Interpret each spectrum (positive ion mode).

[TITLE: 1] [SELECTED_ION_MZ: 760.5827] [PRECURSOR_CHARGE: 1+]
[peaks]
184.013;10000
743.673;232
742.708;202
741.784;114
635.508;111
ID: Composition C42H83NO8P+; not identified further. tR 20.9 min.

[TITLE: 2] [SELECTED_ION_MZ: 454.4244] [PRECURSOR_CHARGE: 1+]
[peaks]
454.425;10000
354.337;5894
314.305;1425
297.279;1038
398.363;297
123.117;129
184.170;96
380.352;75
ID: Ion C28H56NO3+, likely [M+H]+ of C28H55NO3; structure open. Likely class: Fatty Acyls. tR 16.8 min.
Fragment ions: m/z 454.425 C28H56NO3+ (precursor); m/z 398.363 C24H48NO3+ loss of C4H8; m/z 354.337 C22H44NO2+; m/z 314.305 C19H40NO2+; m/z 297.279 C19H37O2+
Chance of each structure for C28H55NO3 [M+H]+: CCCCCCCCCCCCCCCCC(=O)OCCN1C(C)(C)CC(O)CC1(C)C (in silico) (0.15); other (0.85)

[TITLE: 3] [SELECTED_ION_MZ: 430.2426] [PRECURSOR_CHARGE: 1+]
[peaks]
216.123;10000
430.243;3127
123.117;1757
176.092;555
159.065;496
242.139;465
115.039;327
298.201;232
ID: Composition C21H36NO8+; not identified further. tR 3.9 min.
Fragment ions: m/z 430.243 C21H36NO8+ (precursor); m/z 242.139 C12H20NO4+; m/z 216.123 C10H18NO4+; m/z 176.092 C7H14NO4+; m/z 159.065 C7H11O4+; m/z 123.117 C9H15+

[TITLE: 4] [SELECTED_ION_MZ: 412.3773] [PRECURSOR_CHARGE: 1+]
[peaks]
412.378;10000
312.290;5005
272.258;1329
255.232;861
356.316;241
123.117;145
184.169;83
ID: Ion C25H50NO3+, likely [M+H]+ of C25H49NO3; structure open. tR 12.9 min.
Fragment ions: m/z 412.378 C25H50NO3+ (precursor); m/z 356.316 C21H42NO3+ loss of C4H8; m/z 312.290 C19H38NO2+; m/z 272.258 C16H34NO2+; m/z 255.232 C16H31O2+
Chance of each structure for C25H49NO3 [M+H]+: CCCCCCCCCCCCCC(=O)OCCN1C(C)(C)CC(O)CC1(C)C (in silico) (0.18); other (0.82)

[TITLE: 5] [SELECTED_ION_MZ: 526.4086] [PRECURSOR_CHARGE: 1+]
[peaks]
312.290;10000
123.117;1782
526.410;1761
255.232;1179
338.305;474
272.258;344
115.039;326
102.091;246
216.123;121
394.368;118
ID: The ion is best explained as C30H56NO6+. tR 14.5 min.
Fragment ions: m/z 526.410 C30H56NO6+ (precursor); m/z 338.305 C21H40NO2+; m/z 312.290 C19H38NO2+; m/z 255.232 C16H31O2+; m/z 123.117 C9H15+

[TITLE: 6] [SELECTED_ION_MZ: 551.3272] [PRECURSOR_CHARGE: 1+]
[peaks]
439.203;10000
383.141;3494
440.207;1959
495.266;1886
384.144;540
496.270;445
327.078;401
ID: Ion C34H48O4P+, likely [M+H]+ of C34H47O4P; structure open. tR 15.0 min.
Fragment ions: m/z 495.266 C30H40O4P+ loss of C4H8; m/z 439.203 C26H32O4P+; m/z 383.141 C22H24O4P+; m/z 327.078 C18H16O4P+
Chance of each structure for C34H47O4P [M+H]+: bis(2,4-ditert-butylphenyl) phenyl phosphate, CC(C)(C)c1ccc(OP(=O)(Oc2ccccc2)Oc2ccc(C(C)(C)C)cc2C(C)(C)C)c(C(C)(C)C)c1 (0.21); CC(C)(C)c1ccc(OP(=O)(Oc2ccc(C(C)(C)C)cc2)Oc2ccc(C(C)(C)C)cc2C(C)(C)C)cc1 (in silico) (0.03); other (0.76)

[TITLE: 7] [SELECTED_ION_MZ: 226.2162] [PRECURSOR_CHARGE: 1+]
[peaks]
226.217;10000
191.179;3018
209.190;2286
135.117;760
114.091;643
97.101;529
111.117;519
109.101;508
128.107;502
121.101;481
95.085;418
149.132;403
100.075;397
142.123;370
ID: Composition C14H28NO+; not identified further. tR 6.5 min.
Fragment ions: m/z 226.217 C14H28NO+ (precursor); m/z 209.190 C14H25O+ loss of NH3; m/z 191.179 C14H23+ loss of H2O + NH3; m/z 149.132 C11H17+ loss of C3H11NO; m/z 142.123 C8H16NO+ loss of C6H12; m/z 128.107 C7H14NO+ loss of C7H14; m/z 121.101 C9H13+; m/z 114.091 C6H12NO+; m/z 111.117 C8H15+; m/z 109.101 C8H13+; m/z 100.075 C5H10NO+; m/z 97.101 C7H13+; m/z 95.085 C7H11+

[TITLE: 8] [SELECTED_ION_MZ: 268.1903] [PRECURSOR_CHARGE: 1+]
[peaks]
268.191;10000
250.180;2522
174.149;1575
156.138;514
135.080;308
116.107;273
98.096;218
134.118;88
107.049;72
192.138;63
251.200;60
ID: Ion C15H26NO3+, likely [M+H]+ of C15H25NO3; structure open. tR 3.6 min.
Fragment ions: m/z 268.191 C15H26NO3+ (precursor); m/z 250.180 C15H24NO2+ loss of H2O; m/z 174.149 C9H20NO2+ loss of C6H6O; m/z 156.138 C9H18NO+; m/z 135.080 C9H11O+; m/z 116.107 C6H14NO+; m/z 98.096 C6H12N+
Chance of each structure for C15H25NO3 [M+H]+: CC(O)CN(CC(C)O)CC(C)Oc1ccccc1 (in silico) (0.14); CC(O)CN(CC(C)O)C(C)COc1ccccc1 (in silico) (0.05); other (0.81)

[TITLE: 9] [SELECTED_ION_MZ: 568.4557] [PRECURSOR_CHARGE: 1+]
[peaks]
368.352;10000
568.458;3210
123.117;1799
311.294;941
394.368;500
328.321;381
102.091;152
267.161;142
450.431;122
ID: Best ion formula, uncertain: C33H62NO6+. tR 13.6 min.
Fragment ions: m/z 568.458 C33H62NO6+ (precursor); m/z 394.368 C25H48NO2+; m/z 368.352 C23H46NO2+; m/z 311.294 C20H39O2+; m/z 123.117 C9H15+

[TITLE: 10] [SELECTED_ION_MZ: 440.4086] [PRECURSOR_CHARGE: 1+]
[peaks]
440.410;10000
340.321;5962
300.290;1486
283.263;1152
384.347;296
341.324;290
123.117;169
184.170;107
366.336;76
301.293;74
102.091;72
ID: Ion C27H54NO3+, likely [M+H]+ of C27H53NO3; structure open. tR 15.4 min.
Fragment ions: m/z 440.410 C27H54NO3+ (precursor); m/z 384.347 C23H46NO3+ loss of C4H8; m/z 340.321 C21H42NO2+; m/z 300.290 C18H38NO2+; m/z 283.263 C18H35O2+
Chance of each structure for C27H53NO3 [M+H]+: CCCCCCCCCCCCCCCC(=O)OCCN1C(C)(C)CC(O)CC1(C)C (in silico) (0.20); other (0.80)

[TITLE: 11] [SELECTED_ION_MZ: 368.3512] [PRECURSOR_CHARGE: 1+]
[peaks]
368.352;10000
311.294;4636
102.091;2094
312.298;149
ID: Composition C23H46NO2+; not identified further. tR 18.0 min.
Fragment ions: m/z 368.352 C23H46NO2+ (precursor); m/z 311.294 C20H39O2+ loss of C3H7N; m/z 102.091 C5H12NO+

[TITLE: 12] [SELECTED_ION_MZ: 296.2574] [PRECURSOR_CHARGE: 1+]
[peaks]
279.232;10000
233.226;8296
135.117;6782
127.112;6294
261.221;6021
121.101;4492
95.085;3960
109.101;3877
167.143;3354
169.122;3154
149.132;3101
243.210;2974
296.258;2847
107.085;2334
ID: Composition C18H34NO2+; not identified further. tR 6.3 min.
Fragment ions: m/z 296.258 C18H34NO2+ (precursor); m/z 279.232 C18H31O2+ loss of NH3; m/z 261.221 C18H29O+ loss of H2O + NH3; m/z 243.210 C18H27+ loss of 2 H2O + NH3; m/z 233.226 C17H29+ loss of CH5NO2; m/z 169.122 C10H17O2+; m/z 167.143 C11H19O+; m/z 149.132 C11H17+; m/z 135.117 C10H15+; m/z 127.112 C8H15O+; m/z 121.101 C9H13+; m/z 109.101 C8H13+; m/z 107.085 C8H11+; m/z 95.085 C7H11+

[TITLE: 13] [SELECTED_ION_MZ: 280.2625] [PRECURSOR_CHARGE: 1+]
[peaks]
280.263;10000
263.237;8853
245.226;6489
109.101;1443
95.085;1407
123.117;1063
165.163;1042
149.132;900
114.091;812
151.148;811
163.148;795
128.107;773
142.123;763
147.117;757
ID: Composition C18H34NO+; not identified further. tR 8.4 min.
Fragment ions: m/z 280.263 C18H34NO+ (precursor); m/z 263.237 C18H31O+ loss of NH3; m/z 245.226 C18H29+ loss of H2O + NH3; m/z 165.163 C12H21+; m/z 163.148 C12H19+; m/z 151.148 C11H19+; m/z 149.132 C11H17+; m/z 147.117 C11H15+; m/z 142.123 C8H16NO+; m/z 128.107 C7H14NO+; m/z 123.117 C9H15+; m/z 114.091 C6H12NO+; m/z 109.101 C8H13+; m/z 95.085 C7H11+

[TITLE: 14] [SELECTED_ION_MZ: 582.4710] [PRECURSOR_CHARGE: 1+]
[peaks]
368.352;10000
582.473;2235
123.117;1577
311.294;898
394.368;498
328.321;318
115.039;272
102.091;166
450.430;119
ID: Composition C34H64NO6+; not identified further. tR 19.3 min.
Fragment ions: m/z 582.473 C34H64NO6+ (precursor); m/z 394.368 C25H48NO2+; m/z 368.352 C23H46NO2+; m/z 311.294 C20H39O2+; m/z 123.117 C9H15+

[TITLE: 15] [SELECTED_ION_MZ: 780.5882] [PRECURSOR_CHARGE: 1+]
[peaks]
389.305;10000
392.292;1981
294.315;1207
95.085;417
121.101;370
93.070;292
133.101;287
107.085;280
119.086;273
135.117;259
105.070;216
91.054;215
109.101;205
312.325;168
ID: Composition C45H83NO7P+; not identified further. Likely class: Glycerophospholipids. tR 22.7 min.
Fragment ions: m/z 392.292 C20H43NO4P+; m/z 389.305 C25H41O3+; m/z 294.315 C20H40N+; m/z 95.085 C7H11+

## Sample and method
Organism or sample type: Homo sapiens
MS platform: LTQ Velos ETD
Sample metadata: method: lipidomics LC-MS/MS positive mode; clinical group: reference population (no known metabolic disease); material: cerebrospinal fluid
Project: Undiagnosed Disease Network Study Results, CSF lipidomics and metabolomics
